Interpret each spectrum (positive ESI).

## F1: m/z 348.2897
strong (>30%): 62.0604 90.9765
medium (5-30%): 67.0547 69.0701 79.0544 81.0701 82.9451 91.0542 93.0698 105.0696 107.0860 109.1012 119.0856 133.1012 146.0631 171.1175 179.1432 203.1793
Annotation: Main product ions: 179.1432 C12H19O+, 81.0701 C6H9+, 62.0604 C2H8NO+. [M+H]+ of NAE 20:4, C22H37NO2 (rule-based lipid annotation). It comes off at 419 s.

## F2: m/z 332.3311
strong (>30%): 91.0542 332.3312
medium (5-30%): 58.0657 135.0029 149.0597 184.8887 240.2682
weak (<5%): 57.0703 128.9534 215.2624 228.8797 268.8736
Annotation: Peaks explained: 240.2682 C16H34N+, 91.0542 C7H7+, 58.0657 C3H8N+, 57.0703 C4H9+. [M]+ of C23H42N: Benzyl-dimethyl-tetradecylammonium, CCCCCCCCCCCCCC[N+](C)(C)Cc1ccccc1, or an isomer much like it. Class: Benzene and substituted derivatives. (p = 0.98). It comes off at 415 s.
Candidates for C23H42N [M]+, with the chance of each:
- Benzyl-dimethyl-tetradecylammonium, CCCCCCCCCCCCCC[N+](C)(C)Cc1ccccc1: 0.98
- not listed: 0.02

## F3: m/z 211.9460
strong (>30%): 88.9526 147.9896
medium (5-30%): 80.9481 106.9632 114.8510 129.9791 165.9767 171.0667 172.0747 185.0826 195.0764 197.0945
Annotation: Unassigned. It comes off at 410 s.

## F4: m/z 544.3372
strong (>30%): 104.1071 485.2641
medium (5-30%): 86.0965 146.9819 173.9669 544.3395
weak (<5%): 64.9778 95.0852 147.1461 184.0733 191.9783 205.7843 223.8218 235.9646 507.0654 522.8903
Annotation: Neutral losses: C3H9N (trimethylamine) to 485.2641. Characteristic ions: 104.1071 choline. Level 3: C26H52NO7P | [M+Na]+ | LPC 18:1 or isomer. Compound class: lysophosphatidylcholine. It comes off at 388 s.

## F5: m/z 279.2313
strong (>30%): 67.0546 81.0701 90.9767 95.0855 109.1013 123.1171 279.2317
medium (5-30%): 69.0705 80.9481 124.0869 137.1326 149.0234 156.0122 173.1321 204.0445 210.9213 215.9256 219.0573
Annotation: Assigned ions: 137.1326 C10H17+, 123.1171 C9H15+, 109.1013 C8H13+, 95.0855 C7H11+, 81.0701 C6H9+, 67.0546 C5H7+. The ion is C18H31O2+. Class: Fatty Acyls. (p = 1.00). It comes off at 447 s.

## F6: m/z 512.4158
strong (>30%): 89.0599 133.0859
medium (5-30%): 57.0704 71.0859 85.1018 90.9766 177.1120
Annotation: Peaks explained: 133.0859 C6H13O3+, 89.0599 C4H9O2+, 57.0704 C4H9+. Likely formula C26H54O8 ([M+NH4]+, ion C26H58NO8+). Class: Organooxygen compounds. (p = 0.96). It comes off at 426 s.
Candidates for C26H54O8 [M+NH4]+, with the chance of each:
- Dodecylheptaglycol, CCCCCCCCCCCCOCCOCCOCCOCCOCCOCCOCCO: 0.50
- not listed: 0.50

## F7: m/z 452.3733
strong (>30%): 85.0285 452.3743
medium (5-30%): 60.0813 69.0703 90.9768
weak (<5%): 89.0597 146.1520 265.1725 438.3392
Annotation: Fragments: 85.0285 C4H5O2+, 69.0703 C5H9+, 60.0813 C3H10N+. The ion is C27H50NO4+. Class: Fatty Acyls. (p = 0.98). It comes off at 420 s.

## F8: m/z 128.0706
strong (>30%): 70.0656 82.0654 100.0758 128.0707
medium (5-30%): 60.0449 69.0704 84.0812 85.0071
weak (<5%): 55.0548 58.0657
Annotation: Assigned ions: 100.0758 C5H10NO+, 82.0654 C5H8N+. The ion is C6H10NO2+. (p = 0.99). It comes off at 460 s.
Candidates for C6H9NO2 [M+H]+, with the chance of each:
- 5,6,7,7a-tetrahydro-3H-pyrrolo[1,2-c][1,3]oxazol-1-one, O=C1OCN2CCCC12: 0.21
- not listed: 0.79

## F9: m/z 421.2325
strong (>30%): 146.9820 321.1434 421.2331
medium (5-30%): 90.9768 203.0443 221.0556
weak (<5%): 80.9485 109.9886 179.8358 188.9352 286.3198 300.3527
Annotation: Assigned ions: 321.1434 C12H27NaO6P+, 221.0556 C6H15NaO5P+, 203.0443 C6H13NaO4P+, 146.9820 C2H5NaO4P+. Likely formula C18H39O7P ([M+Na]+, ion C18H39NaO7P+). Class: Organic phosphoric acids and derivatives. (p = 0.99). It comes off at 393 s.
Candidates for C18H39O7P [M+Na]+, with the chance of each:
- Tri(butoxyethyl)phosphate, CCCCOCCOP(=O)(OCCOCCCC)OCCOCCCC: 0.17
- not listed: 0.83

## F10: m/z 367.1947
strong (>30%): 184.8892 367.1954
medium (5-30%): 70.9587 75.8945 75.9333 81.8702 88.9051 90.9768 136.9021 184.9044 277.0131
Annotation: Unassigned. It comes off at 464 s.

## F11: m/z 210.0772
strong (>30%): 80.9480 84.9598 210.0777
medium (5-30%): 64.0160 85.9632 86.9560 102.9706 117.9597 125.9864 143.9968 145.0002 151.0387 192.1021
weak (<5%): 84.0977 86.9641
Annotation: No confident match or formula. It comes off at 410 s.

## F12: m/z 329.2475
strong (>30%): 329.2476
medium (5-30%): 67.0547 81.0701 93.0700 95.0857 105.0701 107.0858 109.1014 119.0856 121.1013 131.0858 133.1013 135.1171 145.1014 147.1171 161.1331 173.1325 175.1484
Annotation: Assigned ions: 133.1013 C10H13+, 121.1013 C9H13+, 119.0856 C9H11+, 93.0700 C7H9+. The ion is C22H33O2+. Class: Fatty Acyls. (p = 1.00). It comes off at 462 s.

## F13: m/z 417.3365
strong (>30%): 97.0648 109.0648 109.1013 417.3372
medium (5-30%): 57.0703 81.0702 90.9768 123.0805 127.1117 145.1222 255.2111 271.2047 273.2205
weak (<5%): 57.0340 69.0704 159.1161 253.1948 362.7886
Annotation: Fragment formulas: 109.1013 C8H13+, 97.0648 C6H9O+. The ion is C27H45O3+. Class: Steroids and steroid derivatives. (p = 1.00). It comes off at 423 s.

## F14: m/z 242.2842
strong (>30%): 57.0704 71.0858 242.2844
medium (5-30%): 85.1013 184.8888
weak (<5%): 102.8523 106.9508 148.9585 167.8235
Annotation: The ion is C16H36N+. Class: Organonitrogen compounds. (p = 1.00). It comes off at 414 s.

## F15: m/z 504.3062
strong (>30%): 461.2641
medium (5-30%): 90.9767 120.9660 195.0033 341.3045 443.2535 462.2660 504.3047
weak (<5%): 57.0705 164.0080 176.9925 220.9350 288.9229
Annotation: Assigned ions: 461.2641 C21H43NaO7P+, 341.3045 C21H41O3+. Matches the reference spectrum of LPE 18:0: C23H48NO7P, ion [M+Na]+. Compound class: lysophosphatidylethanolamine. It comes off at 407 s.

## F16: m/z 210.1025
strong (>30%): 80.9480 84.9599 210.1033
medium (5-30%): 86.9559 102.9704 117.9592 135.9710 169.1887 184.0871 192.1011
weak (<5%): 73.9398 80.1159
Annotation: No annotation. It comes off at 409 s.

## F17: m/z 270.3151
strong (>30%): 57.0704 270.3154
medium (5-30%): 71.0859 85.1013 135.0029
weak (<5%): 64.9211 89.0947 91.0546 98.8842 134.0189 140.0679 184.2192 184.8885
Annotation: Main product ions: 85.1013 C6H13+, 71.0859 C5H11+, 57.0704 C4H9+. The ion is C18H40N+. Class: Organonitrogen compounds. (p = 1.00). It comes off at 431 s.

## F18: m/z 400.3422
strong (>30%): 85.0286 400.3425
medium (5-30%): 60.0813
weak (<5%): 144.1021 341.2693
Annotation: Fragment formulas: 341.2693 C20H37O4+, 85.0286 C4H5O2+, 60.0813 C3H10N+. The ion is C23H46NO4+. Class: Fatty Acyls. (p = 1.00). It comes off at 397 s.

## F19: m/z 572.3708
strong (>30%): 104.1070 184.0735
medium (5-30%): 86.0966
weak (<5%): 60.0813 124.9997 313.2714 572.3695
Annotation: Assigned ions: 184.0735 C5H15NO4P+, 124.9997 C2H6O4P+, 104.1070 C5H14NO+, 86.0966 C5H12N+. Lipid: LPC 22:4 (C30H54NO7P, [M+H]+). It comes off at 389 s.

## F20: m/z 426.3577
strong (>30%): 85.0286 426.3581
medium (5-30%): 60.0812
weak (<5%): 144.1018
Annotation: Fragments: 144.1018 C7H14NO2+, 85.0286 C4H5O2+, 60.0812 C3H10N+. The ion is C25H48NO4+. Class: Fatty Acyls. (p = 1.00). It comes off at 407 s.
